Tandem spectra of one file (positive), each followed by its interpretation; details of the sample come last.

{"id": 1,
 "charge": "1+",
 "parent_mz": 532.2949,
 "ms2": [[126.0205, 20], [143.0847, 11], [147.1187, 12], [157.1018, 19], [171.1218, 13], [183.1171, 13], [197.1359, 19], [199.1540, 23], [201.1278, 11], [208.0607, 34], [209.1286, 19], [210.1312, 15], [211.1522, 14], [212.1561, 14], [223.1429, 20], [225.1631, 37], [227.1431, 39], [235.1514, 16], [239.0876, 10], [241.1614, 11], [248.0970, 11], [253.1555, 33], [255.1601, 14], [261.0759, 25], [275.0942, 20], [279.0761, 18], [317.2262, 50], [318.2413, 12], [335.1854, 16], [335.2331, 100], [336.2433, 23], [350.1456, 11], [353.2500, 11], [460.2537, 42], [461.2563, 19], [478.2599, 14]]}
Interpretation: Likely formula C26H45NO8S ([M+H]+, ion C26H46NO8S+). Class: Steroids and steroid derivatives. Elutes at 213 s.
Structure candidates for C26H45NO8S [M+H]+, most likely first: CC(CCC(=O)NCCS(=O)(=O)O)C1CCC2(O)C3C(O)CC4CC(O)CC(O)C4(C)C3CCC12C, p=0.04 | CC(CCC(=O)NCCS(=O)(=O)O)C1CCC2C3C(O)C(O)C4CC(O)CCC4(C)C3CC(O)C12C (in silico), p=0.03 | CC(CCC(=O)NCCS(=O)(=O)O)C1CCC2C3C(O)CC4CC(O)CC(O)C4(C)C3CC(O)C12C (in silico), p=0.03 | something else, p=0.90

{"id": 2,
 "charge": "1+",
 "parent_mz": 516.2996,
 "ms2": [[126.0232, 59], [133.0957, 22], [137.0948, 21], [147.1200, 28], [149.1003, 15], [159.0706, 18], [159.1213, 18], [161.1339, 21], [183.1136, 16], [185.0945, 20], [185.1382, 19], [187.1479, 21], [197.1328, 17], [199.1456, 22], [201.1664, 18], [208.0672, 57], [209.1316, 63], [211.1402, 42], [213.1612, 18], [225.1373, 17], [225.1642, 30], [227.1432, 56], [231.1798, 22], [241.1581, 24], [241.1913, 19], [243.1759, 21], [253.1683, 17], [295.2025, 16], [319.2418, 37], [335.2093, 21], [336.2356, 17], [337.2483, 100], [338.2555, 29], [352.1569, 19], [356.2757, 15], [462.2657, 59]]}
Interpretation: Ion formula C26H46NO7S+; adduct and structure open. Class: Steroids and steroid derivatives. Elutes at 236 s.

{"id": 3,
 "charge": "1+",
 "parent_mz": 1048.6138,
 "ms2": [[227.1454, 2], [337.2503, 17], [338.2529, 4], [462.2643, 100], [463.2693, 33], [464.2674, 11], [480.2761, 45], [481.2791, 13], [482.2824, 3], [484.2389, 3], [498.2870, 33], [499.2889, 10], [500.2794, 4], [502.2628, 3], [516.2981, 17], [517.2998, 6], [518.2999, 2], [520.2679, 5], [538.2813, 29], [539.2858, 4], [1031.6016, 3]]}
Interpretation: Ion formula C52H94N3O14S2+; adduct and structure open. Another ion of the same compound would help confirm this. Elutes at 260 s.

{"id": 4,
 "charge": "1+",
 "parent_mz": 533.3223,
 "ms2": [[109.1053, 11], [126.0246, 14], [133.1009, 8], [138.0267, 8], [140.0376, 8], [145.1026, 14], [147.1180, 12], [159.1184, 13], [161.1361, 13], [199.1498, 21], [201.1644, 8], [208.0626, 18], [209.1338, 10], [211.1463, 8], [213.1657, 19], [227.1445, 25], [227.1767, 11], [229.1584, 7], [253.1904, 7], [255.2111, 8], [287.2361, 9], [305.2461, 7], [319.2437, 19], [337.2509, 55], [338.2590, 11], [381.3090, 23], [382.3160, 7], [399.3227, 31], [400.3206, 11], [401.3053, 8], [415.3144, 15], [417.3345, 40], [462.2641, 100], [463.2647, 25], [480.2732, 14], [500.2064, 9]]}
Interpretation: Formula C26H45NO7S, ion [M+NH4]+. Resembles Taurocholic acid (C(CC(C)C1CCC2C3C(O)CC4CC(O)CCC4(C)C3CC(O)C12C)C(O)=NCCS(=O)(=O)O) but not peak for peak; possibly an isomer. Class: Lipids and lipid-like molecules / Steroids and steroid derivatives. Elutes at 262 s.

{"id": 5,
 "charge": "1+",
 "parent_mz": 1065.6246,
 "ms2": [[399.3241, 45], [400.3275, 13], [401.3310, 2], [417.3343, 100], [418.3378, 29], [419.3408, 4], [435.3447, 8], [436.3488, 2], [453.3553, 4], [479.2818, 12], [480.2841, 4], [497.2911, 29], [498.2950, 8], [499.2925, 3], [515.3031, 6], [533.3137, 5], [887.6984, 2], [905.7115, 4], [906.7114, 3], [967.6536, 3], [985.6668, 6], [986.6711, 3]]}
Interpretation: Ion formula C54H97O16S2+; adduct and structure open. Class: Steroids and steroid derivatives. Elutes at 282 s.
Structure candidates for C27H48O8S [2M+H]+, most likely first: 5b-Cyprinol sulfate, CC(CCCC(CO)COS(=O)(=O)O)C1CCC2C3C(O)CC4CC(O)CCC4(C)C3CC(O)C12C, p=0.24 | CC(CCCC(CO)COS(=O)(=O)O)C1CCC2C3C(O)CC4CC(O)CCC4(C)C3C(O)CC12C, p=0.07 | CC(CCCC(C)(O)COS(=O)(=O)O)C1CCC2C3C(O)CC4CC(O)CCC4(C)C3CC(O)C12C, p=0.03 | something else, p=0.66

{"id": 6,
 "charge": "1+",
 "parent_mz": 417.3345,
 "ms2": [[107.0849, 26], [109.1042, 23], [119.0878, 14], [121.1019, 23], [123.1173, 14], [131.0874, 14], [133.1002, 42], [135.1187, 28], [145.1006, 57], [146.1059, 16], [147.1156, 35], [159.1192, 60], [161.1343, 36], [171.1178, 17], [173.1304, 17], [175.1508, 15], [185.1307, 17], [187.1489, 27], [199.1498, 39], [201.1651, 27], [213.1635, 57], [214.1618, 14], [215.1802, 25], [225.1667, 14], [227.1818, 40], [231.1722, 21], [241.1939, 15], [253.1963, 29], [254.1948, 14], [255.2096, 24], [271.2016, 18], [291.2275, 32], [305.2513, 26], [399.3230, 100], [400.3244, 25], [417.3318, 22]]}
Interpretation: Ion formula C27H45O3+; adduct and structure open. Class: Steroids and steroid derivatives. Elutes at 285 s.

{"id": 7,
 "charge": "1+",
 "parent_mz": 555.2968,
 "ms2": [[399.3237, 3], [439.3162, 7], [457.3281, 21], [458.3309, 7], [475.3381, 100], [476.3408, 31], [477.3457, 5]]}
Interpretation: Ion formula C27H48NaO8S+; adduct and structure open. Class: Steroids and steroid derivatives. Elutes at 287 s.

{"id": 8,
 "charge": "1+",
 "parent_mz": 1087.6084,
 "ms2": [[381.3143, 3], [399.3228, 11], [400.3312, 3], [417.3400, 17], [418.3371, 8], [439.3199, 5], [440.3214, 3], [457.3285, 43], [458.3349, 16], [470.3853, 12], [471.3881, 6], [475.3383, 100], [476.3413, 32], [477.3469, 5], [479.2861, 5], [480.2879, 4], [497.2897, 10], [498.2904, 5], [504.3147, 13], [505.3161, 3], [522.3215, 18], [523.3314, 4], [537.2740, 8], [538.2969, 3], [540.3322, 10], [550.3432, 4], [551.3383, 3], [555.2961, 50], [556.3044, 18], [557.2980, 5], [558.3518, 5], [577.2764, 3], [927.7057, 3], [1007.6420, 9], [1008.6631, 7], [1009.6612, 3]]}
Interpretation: Ion formula C54H96NaO16S2+; adduct and structure open. Class: Steroids and steroid derivatives. Elutes at 290 s.

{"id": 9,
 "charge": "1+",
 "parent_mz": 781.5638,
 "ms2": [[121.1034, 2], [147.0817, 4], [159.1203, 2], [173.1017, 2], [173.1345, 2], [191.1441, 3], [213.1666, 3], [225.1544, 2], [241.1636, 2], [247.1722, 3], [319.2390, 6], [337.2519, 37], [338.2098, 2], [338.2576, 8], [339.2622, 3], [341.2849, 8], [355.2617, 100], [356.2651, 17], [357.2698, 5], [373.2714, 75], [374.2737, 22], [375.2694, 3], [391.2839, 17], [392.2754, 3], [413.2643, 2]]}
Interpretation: Ion formula C48H77O8+; adduct and structure open. Class: Steroids and steroid derivatives. Elutes at 317 s.

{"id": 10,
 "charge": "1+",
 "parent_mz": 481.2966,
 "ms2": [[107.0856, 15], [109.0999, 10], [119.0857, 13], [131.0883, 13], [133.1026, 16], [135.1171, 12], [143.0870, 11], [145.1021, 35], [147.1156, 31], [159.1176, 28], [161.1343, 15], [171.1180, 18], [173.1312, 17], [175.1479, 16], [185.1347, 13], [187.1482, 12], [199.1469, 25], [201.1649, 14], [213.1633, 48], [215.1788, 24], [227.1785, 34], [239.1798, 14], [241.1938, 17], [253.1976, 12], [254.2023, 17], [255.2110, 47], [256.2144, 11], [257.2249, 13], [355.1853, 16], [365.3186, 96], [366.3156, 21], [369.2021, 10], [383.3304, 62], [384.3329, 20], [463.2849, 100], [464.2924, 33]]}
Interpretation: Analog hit: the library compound | CC(CCCC(C)(O)COS(=O)(=O)O)C1CCC2C3C(O)CC4CC(O)CCC4(C)C3CC(O)C12C | [M+H-2H2O]+ | delta -15.9949 | -O. Ion formula C27H45O5S+. The formula is firmer than the structure. Elutes at 322 s.

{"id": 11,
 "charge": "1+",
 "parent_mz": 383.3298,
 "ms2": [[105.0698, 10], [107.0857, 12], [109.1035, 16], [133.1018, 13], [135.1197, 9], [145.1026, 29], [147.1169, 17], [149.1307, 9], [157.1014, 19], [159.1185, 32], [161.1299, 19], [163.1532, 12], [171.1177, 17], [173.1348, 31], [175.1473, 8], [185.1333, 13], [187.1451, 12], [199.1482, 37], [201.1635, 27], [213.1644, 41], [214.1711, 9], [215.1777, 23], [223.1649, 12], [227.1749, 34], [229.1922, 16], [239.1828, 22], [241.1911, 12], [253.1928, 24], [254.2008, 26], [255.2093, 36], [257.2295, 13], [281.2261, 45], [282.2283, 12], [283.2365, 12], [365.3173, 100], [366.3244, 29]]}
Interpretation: Ion formula C27H43O+; adduct and structure open. Class: Steroids and steroid derivatives. Elutes at 324 s.

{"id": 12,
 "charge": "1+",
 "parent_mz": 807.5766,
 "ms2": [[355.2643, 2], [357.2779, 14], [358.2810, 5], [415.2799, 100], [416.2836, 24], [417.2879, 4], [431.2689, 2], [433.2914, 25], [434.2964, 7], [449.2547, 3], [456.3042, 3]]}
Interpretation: Ion formula C48H80NaO8+; adduct and structure open. Class: Steroids and steroid derivatives. Elutes at 335 s.

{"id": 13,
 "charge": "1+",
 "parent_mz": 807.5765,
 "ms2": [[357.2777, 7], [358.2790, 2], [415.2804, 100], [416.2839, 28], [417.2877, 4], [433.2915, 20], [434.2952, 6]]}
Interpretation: Ion formula C48H80NaO8+; adduct and structure open. Class: Steroids and steroid derivatives. Elutes at 336 s.

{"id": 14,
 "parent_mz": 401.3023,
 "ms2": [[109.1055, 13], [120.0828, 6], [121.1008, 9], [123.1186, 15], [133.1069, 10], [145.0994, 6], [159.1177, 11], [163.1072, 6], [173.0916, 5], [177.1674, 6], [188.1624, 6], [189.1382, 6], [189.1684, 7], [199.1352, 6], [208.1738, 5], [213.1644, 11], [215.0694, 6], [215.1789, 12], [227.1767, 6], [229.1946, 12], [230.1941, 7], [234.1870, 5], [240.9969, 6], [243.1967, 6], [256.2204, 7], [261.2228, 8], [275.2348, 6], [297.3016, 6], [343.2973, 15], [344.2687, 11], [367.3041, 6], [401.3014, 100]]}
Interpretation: Unknown. Elutes at 349 s.

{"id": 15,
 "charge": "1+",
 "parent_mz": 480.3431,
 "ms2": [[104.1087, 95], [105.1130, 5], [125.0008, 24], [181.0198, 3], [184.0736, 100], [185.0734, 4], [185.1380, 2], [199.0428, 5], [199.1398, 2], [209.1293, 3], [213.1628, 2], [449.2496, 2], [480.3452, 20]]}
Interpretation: Likely formula C24H50NO6P ([M+H]+, ion C24H51NO6P+). Class: Glycerophospholipids. Elutes at 350 s.

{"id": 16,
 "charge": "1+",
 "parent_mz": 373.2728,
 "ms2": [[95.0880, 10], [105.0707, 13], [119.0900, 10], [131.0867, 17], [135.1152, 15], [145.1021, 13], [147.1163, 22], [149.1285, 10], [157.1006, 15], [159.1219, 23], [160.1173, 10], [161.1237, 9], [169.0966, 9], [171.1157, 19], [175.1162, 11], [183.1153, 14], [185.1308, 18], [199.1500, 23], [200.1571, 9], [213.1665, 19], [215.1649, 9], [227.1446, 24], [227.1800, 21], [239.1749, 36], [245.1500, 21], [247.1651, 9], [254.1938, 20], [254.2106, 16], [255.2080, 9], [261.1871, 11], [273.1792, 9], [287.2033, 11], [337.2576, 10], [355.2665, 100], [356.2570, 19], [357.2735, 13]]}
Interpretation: Ion formula C24H37O3+; adduct and structure open. Class: Steroids and steroid derivatives. Elutes at 379 s.

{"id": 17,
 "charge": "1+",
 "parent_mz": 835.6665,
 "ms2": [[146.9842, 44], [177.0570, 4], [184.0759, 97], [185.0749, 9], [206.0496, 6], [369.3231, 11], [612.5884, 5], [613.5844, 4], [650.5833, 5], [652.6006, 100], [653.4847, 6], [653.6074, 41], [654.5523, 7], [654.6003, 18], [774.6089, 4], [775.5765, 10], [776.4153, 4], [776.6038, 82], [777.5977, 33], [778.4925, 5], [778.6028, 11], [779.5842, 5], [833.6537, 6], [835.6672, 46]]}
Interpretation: Ion formula C47H93N2NaO6P+; adduct and structure open. Class: Sphingolipids. Elutes at 448 s.

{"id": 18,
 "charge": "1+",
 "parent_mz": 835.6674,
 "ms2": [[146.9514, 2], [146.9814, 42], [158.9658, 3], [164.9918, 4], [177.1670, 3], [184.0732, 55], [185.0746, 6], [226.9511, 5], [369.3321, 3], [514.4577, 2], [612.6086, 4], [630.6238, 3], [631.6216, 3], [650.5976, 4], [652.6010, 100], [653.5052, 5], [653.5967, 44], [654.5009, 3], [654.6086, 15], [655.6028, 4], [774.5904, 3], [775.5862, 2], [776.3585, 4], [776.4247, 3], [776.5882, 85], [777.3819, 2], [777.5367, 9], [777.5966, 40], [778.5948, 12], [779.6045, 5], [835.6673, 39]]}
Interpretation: [M+Na]+ of SM 42:2;O2, C47H93N2O6P. Elutes at 485 s.

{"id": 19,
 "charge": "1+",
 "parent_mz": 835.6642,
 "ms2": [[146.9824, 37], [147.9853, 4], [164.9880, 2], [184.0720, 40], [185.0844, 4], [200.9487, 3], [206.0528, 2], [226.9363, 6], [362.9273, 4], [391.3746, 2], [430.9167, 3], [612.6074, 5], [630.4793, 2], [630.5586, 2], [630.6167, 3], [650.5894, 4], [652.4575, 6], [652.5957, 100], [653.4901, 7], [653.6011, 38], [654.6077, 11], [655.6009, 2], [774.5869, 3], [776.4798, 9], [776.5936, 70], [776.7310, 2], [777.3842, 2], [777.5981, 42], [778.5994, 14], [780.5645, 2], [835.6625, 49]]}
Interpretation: [M+Na]+ of SM 42:2;O2, C47H93N2O6P. Elutes at 516 s.

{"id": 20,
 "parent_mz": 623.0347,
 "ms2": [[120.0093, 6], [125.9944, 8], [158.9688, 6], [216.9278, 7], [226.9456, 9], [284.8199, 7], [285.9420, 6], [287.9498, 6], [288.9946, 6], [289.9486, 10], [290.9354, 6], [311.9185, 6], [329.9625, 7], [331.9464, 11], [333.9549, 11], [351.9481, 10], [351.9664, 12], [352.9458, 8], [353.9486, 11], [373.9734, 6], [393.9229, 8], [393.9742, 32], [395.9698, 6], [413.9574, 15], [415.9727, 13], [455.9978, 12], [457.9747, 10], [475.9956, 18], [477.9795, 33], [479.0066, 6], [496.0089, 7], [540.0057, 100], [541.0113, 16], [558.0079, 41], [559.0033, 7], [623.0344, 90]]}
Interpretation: Unassigned. Elutes at 530 s.

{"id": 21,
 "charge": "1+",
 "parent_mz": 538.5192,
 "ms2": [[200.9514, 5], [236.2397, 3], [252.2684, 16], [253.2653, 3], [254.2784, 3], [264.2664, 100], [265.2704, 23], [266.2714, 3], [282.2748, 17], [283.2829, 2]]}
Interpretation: Cer 18:1;O2/16:0, C34H67NO3, [M+H]+ (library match). (ceramide). Elutes at 562 s.

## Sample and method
Source given for the study: animalia
Instrument: maXis
Preparation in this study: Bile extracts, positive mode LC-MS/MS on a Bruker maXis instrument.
Material: bile
Method: positive mode LC-MS/MS, maXis
Study: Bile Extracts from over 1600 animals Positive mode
